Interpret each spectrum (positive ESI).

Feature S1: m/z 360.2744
	265.216; 10000 = C17H29O2+ loss of C2H9NO3
	279.195; 7383 = C17H27O3+ loss of C2H11NO2
	153.091; 4385 = C9H13O2+
	311.222; 4204 = C18H31O4+ loss of CH7NO
	261.185; 3467 = C17H25O2+ loss of C2H13NO3
	215.180; 3315 = C16H23+
	163.075; 3149 = C10H11O2+
	233.190; 2856 = C16H25O+
	109.101; 2783 = C8H13+
	95.085; 2520 = C7H11+
	81.070; 2328 = C6H9+
	91.054; 2208 = C7H7+
	135.117; 1577 = C10H15+
	121.101; 1442 = C9H13+
	105.033; 1422 = C7H5O+
	268.300; 1368
	203.127; 1290 = C10H19O4+
	123.117; 1234 = C9H15+
	133.101; 1048 = C10H13+
	251.200; 984 = C16H27O2+
	125.096; 949 = C8H13O+
	97.101; 907 = C7H13+
	107.085; 892 = C8H11+
	139.076; 884 = C8H11O2+
	235.206; 880 = C16H27O+
	137.096; 837 = C9H13O+
	119.086; 808 = C9H11+
	93.070; 742 = C7H9+
	151.112; 709 = C10H15O+
	145.102; 701 = C11H13+
	329.233; 697 = C18H33O5+ loss of CH5N
	149.133; 658 = C11H17+
	167.107; 657 = C10H15O2+
	243.174; 601 = C17H23O+
	169.122; 594 = C10H17O2+
	159.117; 588 = C12H15+
Best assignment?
Composition C19H38NO5+; not identified further. Estimated probability 1.00. tR 10.5 min.

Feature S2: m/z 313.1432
	91.054; 10000 = C7H7+
	149.023; 4590 = C8H5O3+
	268.264; 266
Identity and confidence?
[M+H]+ of C19H20O4: Benzyl butyl phthalate, CCCCOC(=O)c1ccccc1C(=O)OCc1ccccc1, or an isomer much like it. Class: Benzene and substituted derivatives. Estimated probability 0.94. tR 10.5 min.
Possible structures for C19H20O4 [M+H]+ (probability): Benzyl butyl phthalate, CCCCOC(=O)c1ccccc1C(=O)OCc1ccccc1 0.94; other 0.06

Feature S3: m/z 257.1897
	257.190; 10000 = C18H25O+ precursor
	173.132; 2722 = C13H17+ loss of C5H8O
	173.989; 1508
	87.977; 1460
	135.117; 1377 = C10H15+
	131.086; 1183 = C10H11+
	145.101; 990 = C11H13+
	133.101; 985 = C10H13+
	95.085; 804 = C7H11+
	201.127; 776 = C14H17O+ loss of C4H8
	161.133; 745 = C12H17+ loss of C6H8O
	119.086; 593 = C9H11+
	159.117; 541 = C12H15+ loss of C6H10O
	105.070; 536 = C8H9+
	123.080; 511 = C8H11O+
	239.178; 486
	215.179; 484 = C16H23+ loss of C2H2O
	187.112; 467 = C13H15O+ loss of C5H10
	197.132; 447 = C15H17+ loss of C3H8O
	187.147; 428 = C14H19+ loss of C4H6O
	171.116; 426 = C13H15+ loss of C5H10O
	81.070; 420 = C6H9+
	107.085; 410 = C8H11+
	229.195; 407 = C17H25+ loss of CO
	215.999; 381
	109.101; 357 = C8H13+
	93.070; 347 = C7H9+
	185.132; 341 = C14H17+ loss of C4H8O
	91.869; 339
	121.100; 310 = C9H13+
	147.117; 307 = C11H15+
	123.116; 300 = C9H15+
	155.085; 283 = C12H11+
	240.150; 271
	157.101; 265 = C12H13+
	173.096; 242 = C12H13O+ loss of C6H12
Annotation?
Composition C18H25O+; not identified further. Estimated probability 0.93. tR 10.7 min.
Possible structures for C18H26O2 [M+H-H2O]+ (probability): Nandrolone, CC12CCC3C4CCC(=O)C=C4CCC3C1CCC2O 0.09; CC(=O)C=CC=C(C)C=CC1C(C)=CC(O)CC1(C)C 0.04; other 0.87

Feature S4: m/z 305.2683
	89.060; 10000
	151.096; 2561 = C6H15O4+
	85.101; 2269 = C6H13+
	133.086; 1715
	107.070; 865 = C4H11O3+
	91.054; 448 = C7H7+
	130.086; 379
	97.101; 266
	213.241; 237
	95.086; 202
What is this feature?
Composition C17H37O4+; not identified further. Class: Organooxygen compounds. Estimated probability 1.00. tR 10.7 min.

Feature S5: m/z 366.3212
	89.060; 10000
	133.086; 4197
	195.123; 3525 = C8H19O5+
	349.295; 3450 = C19H41O5+ loss of NH3
	85.101; 3198 = C6H13+
	151.096; 1628 = C6H15O4+
	177.112; 952
	107.070; 789 = C4H11O3+
	209.138; 689 = C9H21O5+
	243.231; 377
	99.117; 329
	97.101; 312
	83.086; 260
	130.086; 215
Best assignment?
Ion C19H44NO5+, likely [M+NH4]+ of C19H40O5; structure open. Class: Organooxygen compounds. Estimated probability 0.98. tR 10.7 min.
Possible structures for C19H40O5 [M+NH4]+ (probability): 2-[2-[2-(2-undecoxyethoxy)ethoxy]ethoxy]ethanol, CCCCCCCCCCCOCCOCCOCCOCCO 0.49; other 0.51

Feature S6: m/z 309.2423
	277.216; 10000 = C18H29O2+ loss of CH4O
	231.211; 5088 = C17H27+ loss of C2H6O3
	133.101; 4324 = C10H13+
	147.117; 1669 = C11H15+
	179.107; 1470 = C11H15O2+
	259.206; 1423 = C18H27O+ loss of CH6O2
	119.086; 1227 = C9H11+
	249.221; 1003 = C17H29O+ loss of C2H4O2
	91.054; 926 = C7H7+
	105.070; 759 = C8H9+
	161.132; 642 = C12H17+
	175.148; 625 = C13H19+
	81.070; 589 = C6H9+
	95.085; 558 = C7H11+
	161.096; 518 = C11H13O+
	121.101; 493 = C9H13+
	135.117; 458 = C10H15+
	165.091; 429 = C10H13O2+
	109.101; 416 = C8H13+
	241.195; 409 = C18H25+ loss of CH8O3
	107.086; 387
	149.133; 326
	93.070; 322
	309.240; 269 = C19H33O3+ precursor
	131.085; 255
	137.132; 217
	137.096; 204
Identity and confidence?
Composition C19H33O3+; not identified further. Estimated probability 1.00. tR 10.9 min.

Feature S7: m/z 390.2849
	111.044; 10000 = C6H7O2+
	161.081; 9448 = C7H13O4+
	129.055; 7739 = C6H9O3+
	115.075; 6123 = C6H11O2+
	143.070; 5684 = C7H11O3+
	139.112; 3018 = C9H15O+
	171.138; 2793 = C10H19O2+
	181.158; 2488 = C12H21O+
	256.254; 2446
	213.185; 2323 = C13H25O2+
	163.148; 2113 = C12H19+
	83.049; 1912 = C5H7O+
	101.060; 1887 = C5H9O2+
	147.065; 1844 = C6H11O4+
	121.101; 1595 = C9H13+
	359.244; 1545
	97.065; 1409 = C6H9O+
	107.086; 1362 = C8H11+
	83.086; 1231 = C6H11+
	81.070; 1158 = C6H9+
	254.248; 1152 = C16H32NO+
	255.252; 1085
	93.070; 1066 = C7H9+
	137.096; 1026 = C9H13O+
	327.217; 937 = C18H31O5+ loss of C2H9NO
	111.081; 922 = C7H11O+
	95.086; 852 = C7H11+
	341.233; 848 = C19H33O5+ loss of CH7NO
	309.205; 719 = C18H29O4+ loss of C2H11NO2
	153.128; 701 = C10H17O+
	119.086; 676 = C9H11+
	85.065; 612 = C5H9O+
	97.101; 604 = C7H13+
	109.101; 565 = C8H13+
	167.993; 468
	203.128; 464 = C10H19O4+
Best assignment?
Ion C20H40NO6+, likely [M+NH4]+ of C20H36O6; structure open. Class: Fatty Acyls. Estimated probability 0.98. tR 10.8 min.

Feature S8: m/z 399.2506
	199.073; 10000 = C6H16O5P+
	299.162; 3801 = C12H28O6P+
	101.096; 3538 = C6H13O+
	83.086; 3440 = C6H11+
	143.011; 2384 = C2H8O5P+
	296.295; 2180
	98.984; 1782 = H4O4P+
	95.086; 902
	109.101; 603
	125.000; 588 = C2H6O4P+
	107.086; 556
	173.096; 555
	339.232; 531
	123.117; 479
	101.060; 472
	381.313; 446
	121.101; 432
	211.112; 411
	85.065; 391
	159.117; 384
	157.101; 373
	123.080; 372
	187.112; 371
	90.075; 363
	89.060; 360
	109.065; 352
	283.165; 348
	200.119; 347
	81.070; 323
	169.118; 317
	137.058; 316
	129.054; 312
	116.994; 302
Which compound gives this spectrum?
Formula C18H39O7P, ion [M+H]+. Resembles Tri(butoxyethyl)phosphate (C(COCCCC)OP(=O)(OCCOCCCC)OCCOCCCC) but not peak for peak; possibly an isomer. Belongs to Organic acids and derivatives / Organic phosphoric acids and derivatives. tR 10.6 min.

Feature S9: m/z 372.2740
	162.076; 10000 = C6H12NO4+
	130.050; 6714 = C5H8NO3+
	116.071; 6279 = C5H10NO2+
	84.044; 3181 = C4H6NO+
	144.066; 2075 = C6H10NO3+
	98.060; 1753 = C5H8NO+
	145.049; 776 = C6H9O4+
	95.086; 699 = C7H11+
	283.261; 503
	81.070; 382
	211.206; 380
	109.101; 380
	85.101; 353
	123.116; 210
Best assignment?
Ion C20H38NO5+, likely [M+H]+ of C20H37NO5; structure open. Class: Carboxylic acids and derivatives. Estimated probability 1.00. tR 10.7 min.

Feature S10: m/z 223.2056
	223.206; 10000 = C15H27O+ precursor
	125.096; 1532 = C8H13O+ loss of C7H14
	153.127; 630 = C10H17O+ loss of C5H10
	164.081; 433
	97.065; 395 = C6H9O+
	109.101; 368 = C8H13+
	111.081; 345 = C7H11O+
	93.070; 315 = C7H9+
	149.023; 313
	107.086; 289 = C8H11+
	81.070; 260 = C6H9+
	83.049; 255 = C5H7O+
	95.085; 244 = C7H11+
	181.159; 242 = C12H21O+ loss of C3H6
	83.086; 233 = C6H11+
	112.966; 219
	140.961; 208
	97.101; 202 = C7H13+
	158.972; 190
	121.101; 181 = C9H13+
	135.117; 158 = C10H15+ loss of C5H12O
	85.101; 149 = C6H13+
	181.989; 126
	123.117; 125 = C9H15+
	163.149; 122
	207.031; 118
	205.195; 117 = C15H25+ loss of H2O
	123.080; 115 = C8H11O+
	167.107; 106
	86.980; 84
Identity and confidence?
Composition C15H27O+; not identified further. Estimated probability 1.00. tR 10.9 min.

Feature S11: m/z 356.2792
	356.281; 10000 = C20H38NO4+ precursor
	81.070; 5508 = C6H9+
	292.227; 5059 = C18H30NO2+ loss of C2H8O2
	95.085; 4585 = C7H11+
	324.253; 3406 = C19H34NO3+ loss of CH4O
	121.101; 3376 = C9H13+
	93.070; 3364 = C7H9+
	83.086; 2920 = C6H11+
	97.101; 2544 = C7H13+
	107.086; 2238 = C8H11+
	156.138; 1990 = C9H18NO+
	97.065; 1987 = C6H9O+
	135.116; 1895 = C10H15+
	200.128; 1860 = C10H18NO3+
	109.101; 1722 = C8H13+
	79.054; 1648 = C6H7+
	154.122; 1460 = C9H16NO+
	112.076; 1414 = C6H10NO+
	139.112; 1305 = C9H15O+
	149.096; 1300 = C10H13O+
	85.065; 1240 = C5H9O+
	119.086; 1224 = C9H11+
	105.070; 1221 = C8H9+
	145.101; 1220 = C11H13+
	91.054; 1187 = C7H7+
	84.044; 1177 = C4H6NO+
	102.128; 1168 = C6H16N+
	147.117; 1119 = C11H15+
	131.085; 1050 = C10H11+
	126.091; 1041 = C7H12NO+
	242.175; 1025 = C13H24NO3+
	88.112; 999 = C5H14N+
	149.132; 981 = C11H17+
	111.080; 953 = C7H11O+
	123.117; 900 = C9H15+
	133.101; 891 = C10H13+
Identity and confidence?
Composition C20H38NO4+; not identified further. Estimated probability 1.00. tR 10.6 min.

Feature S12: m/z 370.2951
	227.128; 10000 = C12H19O4+
	121.065; 7852 = C8H9O+
	165.091; 5723 = C10H13O2+
	89.060; 3350
	85.101; 2271 = C6H13+
	133.086; 1987
	325.330; 1366
	139.076; 883 = C8H11O2+
	93.070; 854 = C7H9+
	147.081; 492 = C10H11O+
	209.118; 413
	95.049; 366
	95.086; 283
	352.214; 255
	183.102; 247
	136.042; 219
	335.294; 211
Identity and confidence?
Ion C21H40NO4+, likely [M+NH4]+ of C21H36O4; structure open. Class: Phenol ethers. Estimated probability 0.99. tR 10.8 min.
Possible structures for C21H36O4 [M+NH4]+ (probability): CCCCCCC(C)(C)c1ccc(OCCOCCOCCO)cc1 0.29; other 0.71

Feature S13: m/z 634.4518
	89.060; 10000 = C4H9O2+ (*CCOCCO)
	133.086; 6836 = C6H13O3+ (*CCOCCOCCO)
	291.232; 3657 = C19H31O2+ (*CCOCCOc1ccc(CCCCCCCCC)cc1)
	247.206; 2939 = C17H27O+ (*CCOc1ccc(CCCCCCCCC)cc1)
	121.065; 2372 = C8H9O+
	85.101; 1945 = C6H13+ (*CCCCCC)
	87.044; 1887 = C4H7O2+
	177.112; 1704 = C8H17O4+ (*CCOCCOCCOCCO)
	165.091; 1482 = C10H13O2+
	147.080; 1028 = C10H11O+
	617.425; 865 = C33H61O10+ loss of NH3
	131.070; 726 = C6H11O3+
	335.258; 648 = C21H35O3+ (*CCOCCOCCOc1ccc(CCCCCCCCC)cc1)
	149.096; 580 = C10H13O+
	209.117; 514 = C12H17O3+
	634.455; 476 = C33H64NO10+ precursor
	163.112; 454 = C11H15O+
	491.283; 450
	273.223; 381
	191.107; 361 = C12H15O2+
	175.096; 337 = C8H15O4+
	135.080; 315 = C9H11O+
	93.070; 301 = C7H9+
	107.070; 248 = C4H11O3+ (*OCCOCCO)
	221.139; 247 = C10H21O5+ (*CCOCCOCCOCCOCCO)
	177.127; 237
	289.252; 226
	211.133; 221 = C12H19O3+
	130.086; 218
Identity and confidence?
Putatively Nonoxynol-9 (C33H60O10, [M+NH4]+): CCCCCCCCCc1ccc(OCCOCCOCCOCCOCCOCCOCCOCCOCCO)cc1. Class: Phenol ethers. tR 10.7 min.

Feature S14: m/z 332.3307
	119.086; 10000 = C9H11+
	332.331; 8696 = C23H42N+ precursor
	91.054; 2393 = C7H7+
	212.237; 1261 = C14H30N+
	136.112; 848 = C9H14N+
	240.269; 784 = C16H34N+ loss of C7H8
	256.255; 781
	255.250; 321
	254.248; 272
	214.253; 224
Identity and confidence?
Composition C23H42N+; not identified further. Class: Benzene and substituted derivatives. Estimated probability 1.00. tR 10.6 min.

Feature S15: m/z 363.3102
	89.060; 10000
	133.086; 3286
	85.101; 1752 = C6H13+
	195.123; 1672 = C8H19O5+
	363.308; 671 = C20H43O5+ precursor
	177.112; 627
	107.070; 625 = C4H11O3+
	151.096; 508 = C6H15O4+
	130.086; 331
	97.101; 242
	99.117; 205
Annotation?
Composition C20H43O5+; not identified further. Class: Organooxygen compounds. Estimated probability 1.00. tR 10.9 min.

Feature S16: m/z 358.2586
	144.065; 10000 = C6H10NO3+
	116.070; 6069 = C5H10NO2+
	176.092; 5776 = C7H14NO4+
	84.044; 3909 = C4H6NO+
	158.081; 2930 = C7H12NO3+
	98.060; 2554 = C5H8NO+
	159.065; 730 = C7H11O4+
	95.085; 478 = C7H11+
	109.101; 309 = C8H13+
	298.237; 307 = C17H32NO3+ loss of C2H4O2
	85.101; 273 = C6H13+
	326.232; 260 = C18H32NO4+ loss of CH4O
	358.259; 245 = C19H36NO5+ precursor
	183.174; 215 = C12H23O+
Annotation?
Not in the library, but it fragments like aminoadipic-acid-C12:0 (CCCCCCCCCCCC(=O)NC(CCCC(=O)O)C(=O)O) offset by +14.0157 = +CH2. (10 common, 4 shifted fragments) Formula C19H35NO5, [M+H]+. Probably one more CH2 (methylated form or homolog); the site is not known. tR 10.5 min.

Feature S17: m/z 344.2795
	106.050; 10000 = C3H8NO3+
	277.215; 3230 = C18H29O2+ loss of CH9NO2
	135.080; 2925 = C9H11O+
	123.117; 2756 = C9H15+
	295.227; 2415 = C18H31O3+ loss of CH7NO
	268.262; 2380
	107.085; 2037 = C8H11+
	81.070; 1860 = C6H9+
	141.127; 1721 = C9H17O+
	151.112; 1527 = C10H15O+
	249.221; 1509 = C17H29O+ loss of C2H9NO3
	109.101; 1488 = C8H13+
	153.091; 1460 = C9H13O2+
	309.243; 1322 = C19H33O3+ loss of H2O + NH3
	185.117; 1296 = C10H17O3+
	88.039; 1167 = C3H6NO2+
	93.070; 1161 = C7H9+
	89.060; 1115
	88.076; 1069 = C4H10NO+
	95.085; 1057 = C7H11+
	179.143; 1002 = C12H19O+
	169.122; 963 = C10H17O2+
	167.106; 920 = C10H15O2+
	133.101; 779 = C10H13+
	127.112; 748 = C8H15O+
	90.055; 640 = C3H8NO2+
	327.255; 593
	91.054; 574 = C7H7+
	134.118; 506 = C6H16NO2+
	134.081; 465 = C5H12NO3+
	120.102; 465 = C5H14NO2+
	123.080; 458 = C8H11O+
	326.269; 457 = C19H36NO3+ loss of H2O
	165.127; 450 = C11H17O+
	103.127; 417
	85.101; 411 = C6H13+
Annotation?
Composition C19H38NO4+; not identified further. Class: Carboxylic acids and derivatives. Estimated probability 1.00. tR 10.8 min.

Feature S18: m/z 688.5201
	89.060; 10000 = C4H9O2+
	133.086; 5366 = C6H13O3+
	85.101; 2017 = C6H13+
	177.112; 1759 = C8H17O4+
	87.044; 1229 = C4H7O2+
	117.091; 1042 = C6H13O2+
	97.101; 612 = C7H13+
	130.086; 575
	671.496; 376
	301.273; 363
	83.086; 357
	257.246; 344
	184.074; 317
	173.929; 315
	111.117; 312
	231.934; 310
	655.202; 305
	251.000; 289
	159.970; 276
	237.988; 261
	131.071; 261
	81.003; 240
Best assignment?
Ion C34H74NO12+, likely [M+NH4]+ of C34H70O12; structure open. Class: Organooxygen compounds. Estimated probability 0.97. tR 10.8 min.
Possible structures for C34H70O12 [M+NH4]+ (probability): CCCCCCCCCCCCOCCOCCOCCOCCOCCOCCOCCOCCOCCOCCOCCO 0.46; CCCCCCCCCCOCC(C)OCC(C)OCCOCCOCCOCCOCCOCCOCCOCCOCCO (in silico) 0.06; other 0.48

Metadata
Source given for the study: environmental samples
Instrument: Q Exactive
Preparation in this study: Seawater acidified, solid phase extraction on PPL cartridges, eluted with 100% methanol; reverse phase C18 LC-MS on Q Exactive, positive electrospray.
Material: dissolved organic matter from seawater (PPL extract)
Extract: solid phase extraction (PPL), methanol
Method: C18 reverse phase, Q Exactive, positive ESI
Data set: Lab ETNP 2017 and 2018
